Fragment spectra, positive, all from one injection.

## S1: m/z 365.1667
183.0873|100 "C6H15O6+";
129.0555|72 "C6H9O3+";
147.0663|46 "C6H11O4+";
165.0766|42 "C6H13O5+";
111.0449|29 "C6H7O2+";
99.0446|9 "C5H7O2+";
83.0502|9 "C5H7O+";
69.0351|8 "C4H5O+";
85.0297|8 "C4H5O2+";
103.0400|7 "C4H7O3+";
184.0907|7;
130.0593|5;
117.0555|5 "C5H9O3+";
87.0456|4 "C4H7O2+";
148.0697|3;
91.0399|3;
81.0346|2;
112.0481|2;
166.0813|2
Call: The ion is C12H29O12+. Likely class: Organooxygen compounds. This ion alone may not settle the call. Estimated probability 0.92. Elutes at 20 s.

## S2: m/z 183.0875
69.0353|100 "C4H5O+";
83.0506|66 "C5H7O+";
85.0288|62 "C4H5O2+";
111.0448|39 "C6H7O2+";
99.0451|36 "C5H7O2+";
81.0354|26 "C5H5O+";
87.0451|21 "C4H7O2+";
103.0401|12 "C4H7O3+";
61.0312|11;
73.0311|11;
71.0498|8 "C4H7O+";
129.0548|7 "C6H9O3+";
91.0558|5;
70.0392|5;
112.0465|4;
100.0507|4;
91.0397|3 "C3H7O3+";
65.0396|3;
117.0534|3 "C5H9O3+";
137.0831|3;
75.0433|3 "C3H7O2+";
82.0387|3
Call: Level 3: C6H14O6 | [M+H]+ | Mannitol or isomer | OCC(O)C(O)C(O)C(O)CO. Compound class: Organooxygen compounds. Elutes at 20 s.

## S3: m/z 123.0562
80.0507|100 "C5H6N+";
123.0562|96 "C6H7N2O+ (precursor)";
96.0455|46 "C5H6NO+";
78.0351|28 "C5H4N+";
79.0419|7;
81.0537|6;
105.0462|6 "C6H5N2+";
106.0308|5 "C6H4NO+";
97.0481|3
Call: Best structure, with high confidence: Nicotinamide, NC(=O)c1cccnc1 (C6H6N2O, [M+H]+). Estimated probability 0.91. Elutes at 20 s.
Possible structures for C6H6N2O [M+H]+ (probability): Nicotinamide, NC(=O)c1cccnc1 0.91; other 0.09

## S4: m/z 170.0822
134.0609|100 "C8H8NO+";
152.0717|20 "C8H10NO2+";
124.0770|11 "C7H10NO+";
135.0643|9;
106.0657|6 "C7H8N+";
105.0467|3;
96.0817|3 "C6H10N+";
123.0678|3;
153.0759|2
Call: [M+H]+ of pyridoxine (C8H11NO3); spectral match. Cc1ncc(CO)c(CO)c1O. Elutes at 22 s.

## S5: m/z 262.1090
162.0557|100 "C9H8NO2+";
227.0747|16;
200.0712|14 "C12H10NO2+";
163.0609|14;
146.0597|14 "C9H8NO+";
131.0515|10 "C9H7O+";
226.0905|9;
189.0558|8 "C11H9O3+";
153.0723|8 "C12H9+";
134.0587|7;
118.0655|7 "C8H8N+";
244.1010|7;
202.0879|7 "C12H12NO2+";
209.0536|5;
169.0617|5;
181.0651|5 "C13H9O+";
135.9366|5;
188.0770|5;
201.0772|5;
255.9758|5;
147.0630|5;
185.0617|4 "C12H9O2+"
Call: The ion is C14H16NO4+. Estimated probability 1.00. Elutes at 30 s.

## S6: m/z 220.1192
124.0765|100 "C7H10NO+";
98.0243|47 "C4H4NO2+";
90.0558|30 "C3H8NO2+";
95.0496|27 "C6H7O+";
142.0871|26 "C7H12NO2+";
184.0987|26 "C9H14NO3+";
202.1077|23 "C9H16NO4+";
96.0821|16 "C6H10N+";
113.0614|14 "C6H9O2+";
70.0300|13 "C3H4NO+";
85.0664|10 "C5H9O+";
116.0352|10 "C4H6NO3+";
72.0464|7 "C3H6NO+";
103.0764|6 "C5H11O2+";
67.0562|6 "C5H7+";
220.1192|5 "C9H18NO5+ (precursor)";
125.0793|5;
166.0867|4;
156.1015|4 "C8H14NO2+";
112.0772|4 "C6H10NO+";
96.0561|3;
185.1010|3
Call: Level 3: C9H17NO5 | [M+H]+ | pantothenic acid or isomer | CC(C)(CO)C(O)C(O)=NCCC(=O)O. Elutes at 35 s.

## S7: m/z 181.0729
138.0672|100 "C6H8N3O+";
181.0735|45 "C7H9N4O2+ (precursor)";
110.0724|31 "C5H8N3+";
122.0588|22;
123.0442|15;
113.0363|14 "C4H5N2O2+";
163.0634|10 "C7H7N4O+";
108.0561|10 "C5H6N3+";
137.0828|9 "C6H9N4+";
135.0664|9 "C6H7N4+";
83.0602|5 "C4H7N2+";
69.0364|5;
83.0504|4;
95.0492|4;
109.0395|4 "C5H5N2O+";
96.0812|3;
139.0711|3
Call: Level 2: Theobromine | C7H8N4O2 | [M+H]+ | Cn1cnc2c1c(=O)[nH]c(=O)n2C. Elutes at 38 s.

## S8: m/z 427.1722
242.1005|100;
205.0677|20 "C15H9O+";
243.1084|14 "C8H19O8+";
354.0562|9;
120.0836|9;
235.1095|7 "C12H15N2O3+";
244.1109|4;
153.0525|4;
164.9878|3;
294.1066|3
Call: The ion is C19H27N2O9+. This ion alone may not settle the call. Estimated probability 0.93. Elutes at 42 s.

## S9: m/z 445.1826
235.1090|100 "C12H15N2O3+";
120.0818|82 "C8H10N+";
175.0878|38 "C10H11N2O+";
166.0875|18 "C9H12NO2+";
190.0878|16 "C11H12NO2+";
130.0660|14 "C9H8N+";
236.1124|14;
200.0714|13 "C12H10NO2+";
217.0982|8 "C12H13N2O2+";
263.1032|7 "C13H15N2O4+";
121.0843|7;
218.0836|6 "C12H12NO3+";
172.0767|6 "C11H10NO+";
312.1446|6 "C15H22NO6+";
245.0935|6;
176.0919|5;
246.0779|5;
221.0941|4;
281.1143|4;
88.0403|3;
409.1609|3;
129.0566|2
Call: C19H29N2O10+; most likely C19H28N2O10 as [M+H]+. No structure assigned. Likely class: Carboxylic acids and derivatives. Estimated probability 0.97. Elutes at 45 s.
Possible structures for C19H28N2O10 [M+H]+ (probability): NC(CC(=O)O)C(=O)NC(Cc1ccccc1)C(=O)OCC(O)C(O)C(O)C(O)CO (in silico) 0.20; other 0.80

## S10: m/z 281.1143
120.0817|100 "C8H10N+ phenylalanine immonium";
175.0873|17 "C10H11N2O+";
200.0716|15 "C12H10NO2+";
166.0876|14 "C9H12NO2+";
91.0556|8 "C7H7+ benzyl/tropylium";
182.0602|8 "C12H8NO+";
121.0848|8;
172.0766|8 "C11H10NO+";
130.0660|7 "C9H8N+";
103.0559|7 "C8H7+";
88.0404|6 "C3H6NO2+";
131.0496|6 "C9H7O+";
144.0811|4 "C10H10N+";
157.0665|3 "C11H9O+";
107.0494|3 "C7H7O+";
149.0609|3 "C9H9O2+";
190.0867|2 "C11H12NO2+";
147.0920|2;
235.1080|2 "C12H15N2O3+"
Call: C13H16N2O5, seen as [M+H]+. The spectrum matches Asp-Phe, NC(CC(=O)O)C(O)=NC(Cc1ccccc1)C(=O)O (MSI level 2). A positional isomer or stereoisomer could give the same spectrum. Elutes at 59 s.

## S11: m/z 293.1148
132.0821|100 "C9H10N+";
233.0944|26 "C12H13N2O3+";
120.0807|22 "C8H10N+";
200.0705|15 "C12H10NO2+";
102.0568|12 "C4H8NO2+";
178.0882|12 "C10H12NO2+";
103.0563|11 "C8H7+";
105.0701|9 "C8H9+";
130.0659|8 "C9H8N+";
131.0513|8 "C9H7O+";
172.0789|7;
91.0559|7 "C7H7+";
189.1040|6 "C11H13N2O+";
107.0494|6 "C7H7O+";
234.0970|5;
84.0465|5 "C4H6NO+";
117.0587|5;
187.0885|5 "C11H11N2O+";
166.0889|4;
158.0959|4;
176.0712|4;
133.0846|4
Call: C14H17N2O5+; most likely C14H16N2O5 as [M+H]+. No structure assigned. Likely class: Carboxylic acids and derivatives. Estimated probability 0.93. Elutes at 95 s.

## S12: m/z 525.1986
245.0933|100 "C13H13N2O3+";
263.1038|48 "C13H15N2O4+";
203.0827|32 "C11H11N2O2+";
175.0875|18 "C10H11N2O+";
246.0963|16;
264.1070|8;
204.0862|4;
235.1091|2;
130.0663|2;
176.0908|2
Call: The ion is C26H29N4O8+. Likely class: Carboxylic acids and derivatives. Estimated probability 1.00. Elutes at 117 s.

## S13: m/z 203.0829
130.0665|100 "C9H8N+";
158.0616|30 "C10H8NO+";
157.0764|25 "C10H9N2+";
131.0684|10;
146.0626|6 "C9H8NO+";
156.0701|6;
103.0534|5 "C8H7+";
131.0482|5 "C9H7O+";
159.0622|5;
91.0560|5 "C7H7+";
203.0840|3 "C11H11N2O2+ (precursor)";
128.0487|3;
158.0235|2
Call: The ion is C11H11N2O2+. Estimated probability 1.00. May be an in-source fragment of S12. Elutes at 118 s.

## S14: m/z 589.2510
180.1032|100 "C10H14NO2+";
295.1302|96 "C14H19N2O5+";
235.1090|86 "C12H15N2O3+";
260.0930|28 "C14H14NO4+";
120.0818|23 "C8H10N+";
200.0719|17 "C12H10NO2+";
277.1197|17 "C14H17N2O4+";
296.1334|16;
236.1121|13;
181.1065|12;
175.0877|12 "C10H11N2O+";
263.1040|7 "C13H15N2O4+";
217.0986|6 "C12H13N2O2+";
245.0931|6 "C13H13N2O3+";
261.0962|5;
163.0765|4 "C10H11O2+";
278.1197|3;
218.0831|3;
88.0404|2;
201.0747|2;
121.0851|2;
297.1351|2
Call: The ion is C28H37N4O10+. Likely class: Carboxylic acids and derivatives. Estimated probability 1.00. Elutes at 151 s.

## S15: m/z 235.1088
130.0661|100 "C9H8N+";
120.0819|75 "C8H10N+";
144.0817|39 "C10H10N+";
91.0555|34 "C7H7+";
103.0555|25 "C8H7+";
172.0766|10 "C11H10NO+";
131.0693|9;
175.0885|9 "C10H11N2O+";
119.0730|8;
190.0866|6 "C11H12NO2+";
147.0938|5 "C9H11N2+";
98.0246|5 "C4H4NO2+";
121.0845|5;
129.0714|3;
145.0852|3;
115.0559|2;
104.0571|2;
118.0642|2;
92.0593|2
Call: The ion is C12H15N2O3+. Likely class: Carboxylic acids and derivatives. Estimated probability 0.99. Co-elutes with S14, which gives this ion as a fragment: possibly formed in the source. Elutes at 151 s.

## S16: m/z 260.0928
121.0657|100 "C8H9O+";
182.0609|93 "C12H8NO+";
200.0716|60 "C12H10NO2+";
103.0556|59 "C8H7+";
172.0770|59 "C11H10NO+";
154.0667|47 "C11H8N+";
144.0817|31 "C10H10N+";
157.0666|29 "C11H9O+";
120.0824|27 "C8H10N+";
129.0710|21 "C10H9+";
130.0663|18 "C9H8N+";
145.0660|17 "C10H9O+";
183.0658|16;
135.0815|12 "C9H11O+";
155.0620|10;
91.0553|9 "C7H7+";
131.0506|7 "C9H7O+";
128.0647|7;
104.0536|7;
146.0641|7;
105.0448|7;
201.0747|6
Call: C14H14NO4+; most likely C14H13NO4 as [M+H]+. No structure assigned. Likely class: Carboxylic acids and derivatives. Estimated probability 0.99. Elutes at 153 s.
Possible structures for C14H13NO4 [M+H]+ (probability): methyl 2-(2,5-dioxopyrrol-1-yl)-3-phenylpropanoate, COC(=O)C(Cc1ccccc1)N1C(=O)C=CC1=O 0.22; other 0.78

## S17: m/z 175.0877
91.0554|100 "C7H7+";
120.0826|16 "C8H10N+";
103.0542|11 "C8H7+";
92.0583|11;
130.0637|5;
156.0684|3;
118.0676|3;
65.0397|2;
121.0878|2;
104.0590|2;
128.0599|2;
119.0737|2
Call: The ion is C10H11N2O+. Estimated probability 0.98. Elutes at 153 s.

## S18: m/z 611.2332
317.1118|100;
318.1164|16;
295.1310|12;
202.0849|10;
180.1030|8 "C10H14NO2+";
235.1098|7;
351.0861|5;
260.0912|3
Call: The ion is C28H36N4NaO10+. Likely class: Carboxylic acids and derivatives. Estimated probability 0.98. Elutes at 157 s.

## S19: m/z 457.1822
373.1402|100 "C19H21N2O6+";
200.0713|64 "C12H10NO2+";
180.1035|60 "C10H14NO2+";
120.0818|51 "C8H10N+";
313.1193|41 "C17H17N2O4+";
355.1297|31 "C19H19N2O5+";
421.1600|30 "C20H25N2O8+";
374.1418|28;
232.0831|25 "C9H14NO6+";
166.0503|25 "C8H8NO3+";
260.0924|24 "C14H14NO4+";
361.1384|23;
235.1073|23 "C12H15N2O3+";
258.1151|22 "C15H16NO3+";
306.1344|20 "C16H20NO5+";
295.1255|19;
403.1504|14 "C20H23N2O7+";
96.0441|12 "C5H6NO+";
144.0654|12 "C6H10NO3+";
198.0788|11 "C9H12NO4+";
343.1278|11;
163.0759|11 "C10H11O2+"
Call: C20H29N2O10+; most likely C20H28N2O10 as [M+H]+. No structure assigned. Estimated probability 0.97. Elutes at 182 s.
Possible structures for C20H28N2O10 [M+H]+ (probability): COC(=O)C(Cc1ccccc1)NC(=O)C(CC(=O)O)NCC(=O)C(O)C(O)C(O)CO (in silico) 0.17; COC(=O)C(Cc1ccccc1)NC(=O)C(N)CC(=O)OC(C=O)C(O)C(O)C(O)CO 0.05; COC(=O)C(Cc1ccccc1)NC(=O)C(N)CC(=O)OCC(=O)C(O)C(O)C(O)CO 0.03; other 0.75

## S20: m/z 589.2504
180.1030|100 "C10H14NO2+";
295.1299|92 "C14H19N2O5+";
235.1087|85 "C12H15N2O3+";
260.0927|27 "C14H14NO4+";
120.0816|24 "C8H10N+";
200.0717|17 "C12H10NO2+";
277.1194|17 "C14H17N2O4+";
296.1329|15;
175.0875|13 "C10H11N2O+";
236.1117|13;
181.1063|12;
263.1035|7 "C13H15N2O4+";
217.0981|6 "C12H13N2O2+";
245.0928|6 "C13H13N2O3+";
261.0964|4;
163.0769|4;
278.1190|3;
218.0827|3;
88.0405|3;
201.0751|2;
190.0873|2
Call: The ion is C28H37N4O10+. Likely class: Carboxylic acids and derivatives. Estimated probability 1.00. Elutes at 182 s.

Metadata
Source given for the study: food metagenome
Mass spectrometer: maXis
Preparation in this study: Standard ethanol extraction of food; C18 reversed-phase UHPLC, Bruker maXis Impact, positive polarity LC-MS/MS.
This injection: extract: ethanol; method: C18 RP-UHPLC, positive polarity, maXis Impact; material: food
Dataset: GFOP - Food - Plate9 complex
Tags: Global FoodOmics, GFOP, food, complex, metabolome, microbiome
